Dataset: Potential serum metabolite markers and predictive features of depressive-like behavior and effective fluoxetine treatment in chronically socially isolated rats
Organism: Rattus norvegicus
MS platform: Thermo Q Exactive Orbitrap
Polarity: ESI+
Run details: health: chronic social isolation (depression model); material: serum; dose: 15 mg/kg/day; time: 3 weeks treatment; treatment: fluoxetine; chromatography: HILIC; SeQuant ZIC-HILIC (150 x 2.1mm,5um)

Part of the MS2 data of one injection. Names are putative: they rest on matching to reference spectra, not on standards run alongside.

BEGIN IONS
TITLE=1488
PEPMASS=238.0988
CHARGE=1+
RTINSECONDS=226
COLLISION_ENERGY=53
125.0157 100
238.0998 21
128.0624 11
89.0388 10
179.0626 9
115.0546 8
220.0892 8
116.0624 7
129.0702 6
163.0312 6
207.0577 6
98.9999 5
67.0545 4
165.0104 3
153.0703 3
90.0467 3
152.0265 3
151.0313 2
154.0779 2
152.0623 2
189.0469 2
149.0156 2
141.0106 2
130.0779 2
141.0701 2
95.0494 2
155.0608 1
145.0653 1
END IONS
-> [M+H]+, C13H16ClNO, CNC1(c2ccccc2Cl)CCCCC1=O, Ketamine [level 2]. (Benzenoids / Benzene and substituted derivatives)

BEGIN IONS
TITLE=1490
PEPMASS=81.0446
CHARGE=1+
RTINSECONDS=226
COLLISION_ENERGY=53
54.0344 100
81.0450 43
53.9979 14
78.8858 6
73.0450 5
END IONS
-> The ion is C4H5N2+.
Structure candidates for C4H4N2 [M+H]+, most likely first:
- Pyrimidine, c1cncnc1, p=0.14
- Pyrazine, c1cnccn1, p=0.08
- not listed, p=0.78

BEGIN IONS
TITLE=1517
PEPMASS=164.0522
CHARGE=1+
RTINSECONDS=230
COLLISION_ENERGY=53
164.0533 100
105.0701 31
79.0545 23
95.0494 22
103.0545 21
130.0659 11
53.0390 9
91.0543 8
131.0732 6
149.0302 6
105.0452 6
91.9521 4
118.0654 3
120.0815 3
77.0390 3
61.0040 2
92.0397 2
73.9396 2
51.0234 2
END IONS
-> Likely formula C9H9NS ([M+H]+, ion C9H10NS+).
Structure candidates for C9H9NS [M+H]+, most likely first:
- 2-isothiocyanato-1,3-dimethylbenzene, Cc1cccc(C)c1N=C=S, p=0.07
- Phenethyl isothiocyanate, S=C=NCCc1ccccc1, p=0.04
- 1-isothiocyanato-2,4-dimethylbenzene, Cc1ccc(N=C=S)c(C)c1, p=0.03
- 1-isothiocyanato-2,3-dimethylbenzene, Cc1cccc(N=C=S)c1C, p=0.03
- not listed, p=0.83

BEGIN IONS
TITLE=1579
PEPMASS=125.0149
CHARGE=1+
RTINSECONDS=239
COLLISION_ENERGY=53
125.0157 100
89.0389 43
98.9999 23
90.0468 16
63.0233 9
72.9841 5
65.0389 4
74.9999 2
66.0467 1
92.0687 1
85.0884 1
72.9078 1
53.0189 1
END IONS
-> The ion is C7H6Cl+.

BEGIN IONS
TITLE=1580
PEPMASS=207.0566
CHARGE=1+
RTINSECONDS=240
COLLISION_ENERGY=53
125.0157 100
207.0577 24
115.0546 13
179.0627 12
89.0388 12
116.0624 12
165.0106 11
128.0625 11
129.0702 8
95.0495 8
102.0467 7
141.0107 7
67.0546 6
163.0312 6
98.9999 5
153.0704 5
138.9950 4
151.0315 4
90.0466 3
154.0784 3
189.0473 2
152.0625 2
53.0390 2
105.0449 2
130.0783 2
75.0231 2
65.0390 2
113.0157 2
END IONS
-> The ion is C12H12ClO+.
Structure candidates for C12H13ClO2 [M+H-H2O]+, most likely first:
- 2-(2-chlorophenyl)-2-hydroxycyclohexan-1-one, O=C1CCCCC1(O)c1ccccc1Cl, p=0.15
- not listed, p=0.85
